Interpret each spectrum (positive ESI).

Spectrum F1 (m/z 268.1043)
136.0618 100 C5H6N5+
268.1032 27 C10H14N5O4+ precursor
Interpretation: The ion is C10H14N5O4+. (p = 0.99). Observed at 6.0 min.
Candidates for C10H13N5O4 [M+H]+, with the chance of each: 2-(hydroxymethyl)-5-(2-imino-1H-purin-9-yl)oxolane-3,4-diol, N=c1nc2c(c[nH]1)ncn2C1OC(CO)C(O)C1O, p=11%; Adenosine, Nc1ncnc2c1ncn2C1OC(CO)C(O)C1O, p=6%; Nc1nncc2c1ncn2C1OC(CO)C(O)C1O, p=4%; something else, p=79%

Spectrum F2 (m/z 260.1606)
56.0504 12 C3H6N+
72.0817 4 C4H10N+
83.0611 26 C4H7N2+
84.0451 64 C4H6NO+
86.0971 41 C5H12N+
121.0649 9 C8H9O+
130.0498 14 C5H8NO3+
132.1022 20 C6H14NO2+
143.0812 9 C6H11N2O2+
143.1182 5 C7H15N2O+
147.0767 29 C5H11N2O3+
197.1287 48 C10H17N2O2+
242.1499 100 C11H20N3O3+
243.1342 55 C11H19N2O4+
260.1603 27 C11H22N3O4+ precursor
Interpretation: Ion C11H22N3O4+, likely [M+H]+ of C11H21N3O4; structure open. Class: Carboxylic acids and derivatives. (p = 0.95). Observed at 6.2 min.
Candidates for C11H21N3O4 [M+H]+, with the chance of each: Gln-Ile, CCC(C)C(NC(=O)C(N)CCC(N)=O)C(=O)O, p=10%; Gln-Leu, CC(C)CC(NC(=O)C(N)CCC(N)=O)C(=O)O, p=6%; something else, p=84%

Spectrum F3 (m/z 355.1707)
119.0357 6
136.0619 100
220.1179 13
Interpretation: Unknown. Observed at 6.5 min.

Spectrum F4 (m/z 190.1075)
56.0502 5 C3H6N+
57.0707 4 C4H9+
60.0453 50 C2H6NO+
67.0550 8 C5H7+
72.0818 4 C4H10N+
74.9158 4
84.0813 43 C5H10N+
85.0654 100 C5H9O+
91.0549 4 C7H7+
102.0918 21 C5H12NO+
107.8794 5
116.0708 8 C5H10NO2+
126.0919 20 C7H12NO+
128.0499 6
130.0863 44 C6H12NO2+
144.1019 51 C7H14NO2+
146.0603 59
148.0969 55 C6H14NO3+
149.0229 4
172.0610 14
172.0966 58 C8H14NO3+
190.1080 43 C8H16NO4+ precursor
Interpretation: The ion is C8H16NO4+. Class: Carboxylic acids and derivatives. (p = 1.00). Observed at 6.5 min.

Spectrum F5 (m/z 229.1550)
58.0660 4 C3H8N+
60.0817 2 C3H10N+
70.0659 23 C4H8N+
96.0813 2 C6H10N+
114.0554 1 C5H8NO2+
114.0917 1 C6H12NO+
142.0864 7 C7H12NO2+
229.1549 100 C11H21N2O3+ precursor
Interpretation: The ion is C11H21N2O3+. Class: Carboxylic acids and derivatives. (p = 0.99). Observed at 6.8 min.
Candidates for C11H20N2O3 [M]+, with the chance of each: Tmap, CC(C(=O)N1CCCC1C(=O)[O-])[N+](C)(C)C, p=30%; something else, p=70%

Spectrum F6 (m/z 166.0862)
103.0546 16 C8H7+
120.0811 100 C8H10N+
166.0866 7 C9H12NO2+ precursor
Interpretation: Level 2: Phenylalanine | C9H11NO2 | [M+H]+ | NC(Cc1ccccc1)C(=O)O. Observed at 6.9 min.

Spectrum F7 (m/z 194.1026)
55.0189 11 C3H3O+
69.0341 19 C4H5O+
75.0448 5 C3H7O2+
85.0290 25 C4H5O2+
97.0292 4 C5H5O2+
127.0392 100 C6H7O3+
145.0495 45 C6H9O4+
159.0654 10 C7H11O4+
194.1022 8 C7H16NO5+ precursor
Interpretation: Ion C7H16NO5+, likely [M+NH4]+ of C7H12O5; structure open. (p = 0.98). Observed at 6.9 min.
Candidates for C7H12O5 [M+NH4]+, with the chance of each: 4-methoxy-6,8-dioxabicyclo[3.2.1]octane-2,3-diol, COC1C2OCC(O2)C(O)C1O, p=25%; 3-methoxy-6,8-dioxabicyclo[3.2.1]octane-2,4-diol, COC1C(O)C2COC(O2)C1O, p=9%; 1-(3,4-dihydroxy-5-methoxyoxolan-2-yl)ethanone, COC1OC(C(C)=O)C(O)C1O, p=7%; 2-methoxy-6,8-dioxabicyclo[3.2.1]octane-3,4-diol, COC1C2COC(O2)C(O)C1O, p=5%; 3-methoxy-2,6-dioxabicyclo[3.2.1]octane-4,8-diol, COC1OC2COC(C2O)C1O, p=4%; something else, p=50%

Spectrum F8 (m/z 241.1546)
58.0660 14 C3H8N+
70.0659 3 C4H8N+
84.0814 7 C5H10N+
98.0969 1 C6H12N+
196.0979 1 C10H14NO3+
241.1548 100 C12H21N2O3+ precursor
Interpretation: The ion is C12H21N2O3+. (p = 1.00). Observed at 7.0 min.
Candidates, with the chance of each: N,N-dimethyl-prolyl-proline, C[N+]1(C)CCCC1C(=O)N1CCCC1C(=O)O as [M]+, p=30%; CN(C)CCC=CC(=O)N1CCCC1C(=O)O as [M+H]+ (in silico), p=3%; something else, p=67%

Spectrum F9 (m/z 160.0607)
56.0504 7 C3H6N+
69.0344 6 C4H5O+
84.0451 7 C4H6NO+
85.0293 5 C4H5O2+
85.0530 5
96.0449 15 C5H6NO+
97.0290 54 C5H5O2+
114.0553 100 C5H8NO2+
116.0169 18
142.0501 18 C6H8NO3+
160.0606 15 C6H10NO4+ precursor
Interpretation: Ion C6H10NO4+, likely [M+H]+ of C6H9NO4; structure open. (p = 0.78). Observed at 7.1 min.

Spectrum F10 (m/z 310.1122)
81.0342 5 C5H5O+
83.0499 6 C5H7O+
109.0290 5 C6H5O2+
167.0342 4 C8H7O4+
185.0443 6 C8H9O5+
203.0548 12 C8H11O6+
229.0703 4 C10H13O6+
239.0546 10 C11H11O6+
257.0655 41 C11H13O7+
275.0759 100 C11H15O8+
310.1159 4 C11H20NO9+ precursor
Interpretation: Ion C11H20NO9+, likely [M+NH4]+ of C11H16O9; structure open. (p = 0.91). Observed at 7.2 min.

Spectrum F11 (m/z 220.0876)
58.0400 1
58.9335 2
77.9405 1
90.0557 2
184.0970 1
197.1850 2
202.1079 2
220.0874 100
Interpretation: No confident match or formula. Observed at 7.3 min.

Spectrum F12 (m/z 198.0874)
83.0611 13 C4H7N2+
93.0454 10 C5H5N2+
95.0611 6 C5H7N2+
110.0717 100 C5H8N3+ histidine immonium
140.0342 6
152.0819 45 C7H10N3O+
156.0769 38 C6H10N3O2+
180.0771 14 C8H10N3O2+
198.0885 44 C8H12N3O3+ precursor
Interpretation: Putatively N-Acetylhistidine (C8H11N3O3, [M+H]+): CC(=O)NC(Cc1cnc[nH]1)C(=O)O. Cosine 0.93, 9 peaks. Observed at 7.6 min.

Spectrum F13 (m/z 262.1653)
79.0552 6 C6H7+
81.0705 5 C6H9+
93.0707 7 C7H9+
105.0706 5 C8H9+
107.0858 9 C8H11+
163.1117 14 C11H15O+
167.1068 9 C10H15O2+
169.0860 68 C9H13O3+
181.1221 22 C11H17O2+
185.1172 6 C10H17O3+
191.1072 8 C12H15O2+
209.1180 16 C12H17O3+
227.1278 100 C12H19O4+
Interpretation: Ion C12H24NO5+, likely [M+NH4]+ of C12H20O5; structure open. (p = 0.96). Observed at 7.6 min.

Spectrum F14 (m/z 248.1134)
55.0188 3 C3H3O+
69.0343 1 C4H5O+
74.0609 2 C3H8NO+
80.0502 3 C5H6N+
84.0451 2 C4H6NO+
86.0608 4 C4H8NO+
97.0289 2 C5H5O2+
104.0713 5 C4H10NO2+
106.0656 3 C7H8N+
110.0606 2 C6H8NO+
114.0553 4 C5H8NO2+
114.0667 2
122.0603 5 C7H8NO+
124.0758 2 C7H10NO+
132.0651 5 C5H10NO3+
134.0607 2 C8H8NO+
152.0705 6 C8H10NO2+
170.0812 10 C8H12NO3+
188.0921 35 C8H14NO4+
212.0915 4 C10H14NO4+
230.1021 6 C10H16NO5+
248.1131 100 C10H18NO6+ precursor
Interpretation: The ion is C10H18NO6+. (p = 1.00). Observed at 7.6 min.

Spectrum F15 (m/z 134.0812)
56.0503 9 C3H6N+
61.0293 9 C2H5O2+
74.0608 100 C3H8NO+
86.0971 55
87.1002 4
88.1037 14
117.0553 8 C5H9O3+
134.0817 11 C5H12NO3+ precursor
Interpretation: Ion C5H12NO3+, likely [M+H]+ of C5H11NO3; structure open. (p = 0.92). Observed at 7.7 min.
Candidates for C5H11NO3 [M+H]+, with the chance of each: methyl (2S,3S)-2-amino-3-hydroxybutanoate, COC(=O)C(N)C(C)O, p=23%; something else, p=77%

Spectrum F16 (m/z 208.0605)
116.0498 5 C8H6N+
144.0444 20 C9H6NO+
148.0393 4 C8H6NO2+
162.0550 100 C9H8NO2+
190.0499 14 C10H8NO3+
208.0606 4 C10H10NO4+ precursor
Interpretation: Ion C10H10NO4+, likely [M+H]+ of C10H9NO4; structure open. Class: Indoles and derivatives. (p = 0.97). Observed at 7.8 min.
Candidates for C10H9NO4 [M+H]+, with the chance of each: 2-(7-hydroxy-2-oxo-1,3-dihydroindol-3-yl)acetic acid, O=C(O)CC1C(=O)Nc2c(O)cccc21, p=14%; 2-(6-hydroxy-2-oxo-1,3-dihydroindol-3-yl)acetic acid, O=C(O)CC1C(=O)Nc2cc(O)ccc21, p=5%; 2-(5-hydroxy-2-oxo-1,3-dihydroindol-3-yl)acetic acid, O=C(O)CC1C(=O)Nc2ccc(O)cc21 (in silico), p=3%; something else, p=78%

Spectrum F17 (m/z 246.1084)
73.0292 6 C3H5O2+
114.0666 100 C4H8N3O+
246.1086 59 C9H16N3O5+ precursor
Interpretation: Ion C9H16N3O5+, likely [M+H]+ of C9H15N3O5; structure open. (p = 0.88). Observed at 7.8 min.

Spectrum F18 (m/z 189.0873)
84.0451 64 C4H6NO+
129.0655 4 C5H9N2O2+
130.0500 100 C5H8NO3+
147.0762 7 C5H11N2O3+
172.0604 15 C7H10NO4+
Interpretation: C7H12N2O4, seen as [M+H]+. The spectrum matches Aceglutamide, O=C(N)CCC(NC(C)=O)C(=O)O (MSI level 2). Observed at 7.8 min.

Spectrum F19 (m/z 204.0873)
60.0816 4 C3H10N+
68.0502 13 C4H6N+
84.0450 34 C4H6NO+
85.0290 18 C4H5O2+
114.0554 11 C5H8NO2+
126.0552 7 C6H8NO2+
130.0500 19 C5H8NO3+
140.0704 4 C7H10NO2+
142.0501 20 C6H8NO3+
145.0498 5 C6H9O4+
168.0661 7 C8H10NO3+
186.0761 100 C8H12NO4+
204.0871 33 C8H14NO5+ precursor
Interpretation: The ion is C8H14NO5+. Class: Carboxylic acids and derivatives. (p = 1.00). Observed at 7.9 min.

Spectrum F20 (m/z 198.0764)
71.0612 10
77.9420 6
78.9123 9
78.9449 7
78.9533 7
78.9896 8
78.9946 6
79.0148 6
79.0354 8
107.0497 30 C7H7O+
107.8776 8
108.0446 7 C6H6NO+
110.0717 24
111.0559 13
132.8792 6
135.0441 100 C8H7O2+
138.0545 9 C7H8NO2+
152.0821 7
153.0545 8 C8H9O3+
154.0506 8 C7H8NO3+
154.9823 6
155.0276 8
156.0757 6
157.0608 35
163.0387 19 C9H7O3+
180.0647 10 C9H10NO3+
181.0496 55 C9H9O4+
198.0757 66 C9H12NO4+ precursor
Interpretation: The ion is C9H12NO4+. (p = 0.97). Observed at 8.3 min.

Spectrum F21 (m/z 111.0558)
81.0454 3 C4H5N2+
82.0533 47
83.0611 44 C4H7N2+
111.0557 100 C5H7N2O+ precursor
Interpretation: The ion is C5H7N2O+. May be an in-source fragment. (p = 1.00). Observed at 8.3 min.

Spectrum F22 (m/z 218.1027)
56.0503 5 C3H6N+
68.0502 5 C4H6N+
70.0659 11 C4H8N+
84.0450 12 C4H6NO+
85.0292 13 C4H5O2+
87.0684 7
88.0763 8 C4H10NO+
108.0811 7 C7H10N+
126.0915 22 C7H12NO+
154.0862 100 C8H12NO2+
172.0968 85 C8H14NO3+
182.0812 6 C9H12NO3+
200.0919 37 C9H14NO4+
218.1023 89 C9H16NO5+ precursor
Interpretation: Ion C9H16NO5+, likely [M+H]+ of C9H15NO5; structure open. Class: Carboxylic acids and derivatives. (p = 0.95). Observed at 8.4 min.
Candidates for C9H15NO5 [M+H]+, with the chance of each: CC(=O)C(C)NC(CCC(=O)O)C(=O)O (in silico), p=18%; something else, p=82%

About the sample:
Organism: Homo sapiens
Acquired on: Thermo Q Exactive HF hybrid Orbitrap
Sample metadata: time: infancy; clinical group: peanut allergic; material: feces; allergic infant: Allergic infant; chromatography: HILIC; SeQuant ZIC-pHILIC (150 x 2.1 mm,5um)
Study: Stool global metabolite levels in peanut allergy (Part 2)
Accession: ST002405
